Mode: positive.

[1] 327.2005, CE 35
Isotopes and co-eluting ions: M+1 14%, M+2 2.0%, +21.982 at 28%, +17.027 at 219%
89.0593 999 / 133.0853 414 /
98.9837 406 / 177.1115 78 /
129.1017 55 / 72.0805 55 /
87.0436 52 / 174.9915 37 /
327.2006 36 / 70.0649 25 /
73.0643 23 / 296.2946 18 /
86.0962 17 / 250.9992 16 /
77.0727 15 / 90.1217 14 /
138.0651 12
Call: heptaethylene glycol, OCCOCCOCCOCCOCCOCCOCCO; C14H30O8, [M+H]+. No standard was run. Class: Organooxygen compounds. Elutes at 2.6 min.
Ranked candidates for C14H30O8 [M+H]+: heptaethylene glycol, OCCOCCOCCOCCOCCOCCOCCO 0.95; none of these 0.05
Assigned peaks: 327.2006 C14H31O8+ (precursor); 177.1115 C8H17O4+; 133.0853 C6H13O3+; 89.0593 C4H9O2+; 87.0436 C4H7O2+

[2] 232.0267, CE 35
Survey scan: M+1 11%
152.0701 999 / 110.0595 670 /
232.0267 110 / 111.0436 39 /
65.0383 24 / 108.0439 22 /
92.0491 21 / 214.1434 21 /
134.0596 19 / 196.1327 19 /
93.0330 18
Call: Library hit: Paracetamol sulfate; C8H9NO5S; [M+H]+; CC(=O)Nc1ccc(OS(=O)(=O)O)cc1. Compound class: Organic acids and derivatives / Organic sulfuric acids and derivatives. Elutes at 2.6 min.
Assigned peaks: 232.0267 C8H10NO5S+ (precursor); 152.0701 C8H10NO2+ (SO3 lost); 134.0596 C8H8NO+ (H2O4S lost); 111.0436 C6H7O2+; 110.0595 C6H8NO+; 108.0439 C6H6NO+; 93.0330 C6H5O+; 92.0491 C6H6N+; 65.0383 C5H5+

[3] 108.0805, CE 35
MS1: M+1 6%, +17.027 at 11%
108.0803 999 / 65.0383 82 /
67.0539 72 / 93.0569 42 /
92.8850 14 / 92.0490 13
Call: Ion formula C7H10N+; adduct and structure open. Class: Pyridines and derivatives. Elutes at 2.8 min.
Assigned peaks: 108.0803 C7H10N+ (precursor); 93.0569 C6H7N+•; 92.0490 C6H6N+ (CH4 lost); 67.0539 C5H7+ (C2H3N lost); 65.0383 C5H5+ (C2H5N lost)

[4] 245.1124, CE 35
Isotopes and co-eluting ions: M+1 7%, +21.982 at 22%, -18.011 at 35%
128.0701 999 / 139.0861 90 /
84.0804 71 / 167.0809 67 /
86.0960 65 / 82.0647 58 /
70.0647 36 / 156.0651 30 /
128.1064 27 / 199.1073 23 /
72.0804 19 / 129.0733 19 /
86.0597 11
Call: Likely formula C10H16N2O5 ([M+H]+, ion C10H17N2O5+). Class: Carboxylic acids and derivatives. Elutes at 2.6 min.
Assigned peaks: 167.0809 C8H11N2O2+ (C2H6O3 lost); 139.0861 C7H11N2O+; 128.0701 C6H10NO2+; 86.0960 C5H12N+; 84.0804 C5H10N+; 82.0647 C5H8N+

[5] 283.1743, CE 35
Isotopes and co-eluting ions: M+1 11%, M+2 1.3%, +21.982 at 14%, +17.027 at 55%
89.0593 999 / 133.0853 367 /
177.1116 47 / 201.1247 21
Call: Ion formula C12H27O7+; adduct and structure open. Class: Organooxygen compounds. Possibly formed in the source. Elutes at 2.7 min.
Assigned peaks: 177.1116 C8H17O4+; 133.0853 C6H13O3+; 89.0593 C4H9O2+

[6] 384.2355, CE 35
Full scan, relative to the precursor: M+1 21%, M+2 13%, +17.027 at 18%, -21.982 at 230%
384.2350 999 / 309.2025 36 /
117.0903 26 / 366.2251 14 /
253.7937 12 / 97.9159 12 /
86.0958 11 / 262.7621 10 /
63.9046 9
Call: Likely formula C18H35NO6 ([M+Na]+, ion C18H35NNaO6+). Class: Carboxylic acids and derivatives. This ion alone may not settle the call. Elutes at 3.0 min.
Assigned peaks: 384.2350 C18H35NNaO6+ (precursor); 309.2025 C16H30NaO4+ (C2H5NO2 lost); 117.0903 C6H13O2+; 86.0958 C5H12N+

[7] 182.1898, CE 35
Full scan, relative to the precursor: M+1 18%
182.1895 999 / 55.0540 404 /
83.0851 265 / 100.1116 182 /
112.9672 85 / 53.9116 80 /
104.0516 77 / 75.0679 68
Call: Ion formula C12H24N+; adduct and structure open. Class: Organonitrogen compounds. Elutes at 2.7 min.
Assigned peaks: 182.1895 C12H24N+ (precursor); 100.1116 C6H14N+ (C6H10 lost); 83.0851 C6H11+ (C6H13N lost); 55.0540 C4H7+

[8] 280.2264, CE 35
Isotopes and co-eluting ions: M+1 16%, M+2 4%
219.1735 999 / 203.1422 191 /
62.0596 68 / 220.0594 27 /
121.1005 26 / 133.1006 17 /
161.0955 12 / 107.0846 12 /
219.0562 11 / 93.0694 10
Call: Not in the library, but it fragments like a known compound (CCNCc1cc(C(C)(C)C)c(O)c(C(C)(C)C)c1) offset by +15.9949 = +O. (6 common, 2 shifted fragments) So [M+H]+ of C17H29NO2. The scaffold is a hypothesis. Elutes at 2.7 min.
Assigned peaks: 219.1735 C15H23O+ (C2H7NO lost); 203.1422 C14H19O+ (C3H11NO lost); 133.1006 C10H13+; 121.1005 C9H13+; 107.0846 C8H11+; 93.0694 C7H9+; 62.0596 C2H8NO+

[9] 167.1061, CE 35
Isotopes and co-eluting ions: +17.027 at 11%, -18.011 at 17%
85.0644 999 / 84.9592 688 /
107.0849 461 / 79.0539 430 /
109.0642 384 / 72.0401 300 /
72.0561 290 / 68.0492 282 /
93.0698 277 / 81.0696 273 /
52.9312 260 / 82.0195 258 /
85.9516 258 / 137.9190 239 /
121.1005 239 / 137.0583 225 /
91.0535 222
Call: Ion formula C10H15O2+; adduct and structure open. Elutes at 2.8 min.
Ranked candidates for C10H14O2 [M+H]+: Nepetalactone, CC1=COC(=O)C2C(C)CCC12 0.28; Rotundifolone, CC(C)=C1CCC2(C)OC2C1=O 0.15; Oxocamphor, CC1(C)C2CCC1(C=O)C(=O)C2 0.06; none of these 0.51
Assigned peaks: 137.0583 C8H9O2+ (C2H6 lost); 121.1005 C9H13+ (CH2O2 lost); 109.0642 C7H9O+ (C3H6O lost); 107.0849 C8H11+ (C2H4O2 lost); 93.0698 C7H9+ (C3H6O2 lost); 91.0535 C7H7+ (C3H8O2 lost); 85.0644 C5H9O+ (C5H6O lost); 81.0696 C6H9+ (C4H6O2 lost); 79.0539 C6H7+ (C4H8O2 lost)

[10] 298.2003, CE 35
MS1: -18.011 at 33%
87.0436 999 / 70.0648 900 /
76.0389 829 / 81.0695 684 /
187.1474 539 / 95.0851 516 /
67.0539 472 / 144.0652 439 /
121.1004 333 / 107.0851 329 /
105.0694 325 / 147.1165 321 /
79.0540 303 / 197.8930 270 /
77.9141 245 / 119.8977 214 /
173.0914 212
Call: Ion formula C16H28NO4+; adduct and structure open. Elutes at 2.8 min.
Assigned peaks: 187.1474 C14H19+; 147.1165 C11H15+; 144.0652 C6H10NO3+; 121.1004 C9H13+; 107.0851 C8H11+; 105.0694 C8H9+; 95.0851 C7H11+; 87.0436 C4H7O2+; 81.0695 C6H9+; 79.0540 C6H7+; 76.0389 C2H6NO2+; 70.0648 C4H8N+; 67.0539 C5H7+

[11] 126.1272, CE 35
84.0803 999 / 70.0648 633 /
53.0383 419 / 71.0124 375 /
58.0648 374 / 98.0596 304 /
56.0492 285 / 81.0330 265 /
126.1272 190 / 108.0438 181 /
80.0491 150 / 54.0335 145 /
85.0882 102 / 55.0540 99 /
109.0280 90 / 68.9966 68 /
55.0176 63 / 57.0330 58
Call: Ion formula C8H16N+; adduct and structure open. Elutes at 3.0 min.
Assigned peaks: 126.1272 C8H16N+ (precursor); 84.0803 C5H10N+ (C3H6 lost); 70.0648 C4H8N+ (C4H8 lost); 58.0648 C3H8N+ (C5H8 lost); 56.0492 C3H6N+ (C5H10 lost); 55.0540 C4H7+ (C4H9N lost); 54.0335 C3H4N+ (C5H12 lost); 53.0383 C4H5+ (C4H11N lost)

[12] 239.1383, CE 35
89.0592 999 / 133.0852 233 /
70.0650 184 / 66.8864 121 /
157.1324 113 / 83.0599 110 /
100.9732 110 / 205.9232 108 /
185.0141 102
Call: Ion formula C12H19N2O3+; adduct and structure open. Elutes at 2.8 min.
Ranked candidates for C12H18N2O3 [M+H]+: Secobarbital, C=CCC1(C(C)CCC)C(O)=NC(=O)N=C1O 0.15; none of these 0.85
Assigned peaks: 157.1324 C8H17N2O+ (C4H2O2 lost); 83.0599 C4H7N2+; 70.0650 C4H8N+

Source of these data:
Source: Homo sapiens
MS platform: Obitrap ID-X Tribrid
Material: tibial bone
Decomposition stage: Fresh
Method: HILIC, positive ESI, metabolomics
Clinical group: deceased body donor
Time: 2-10 days (fresh, pre-placement)
Title: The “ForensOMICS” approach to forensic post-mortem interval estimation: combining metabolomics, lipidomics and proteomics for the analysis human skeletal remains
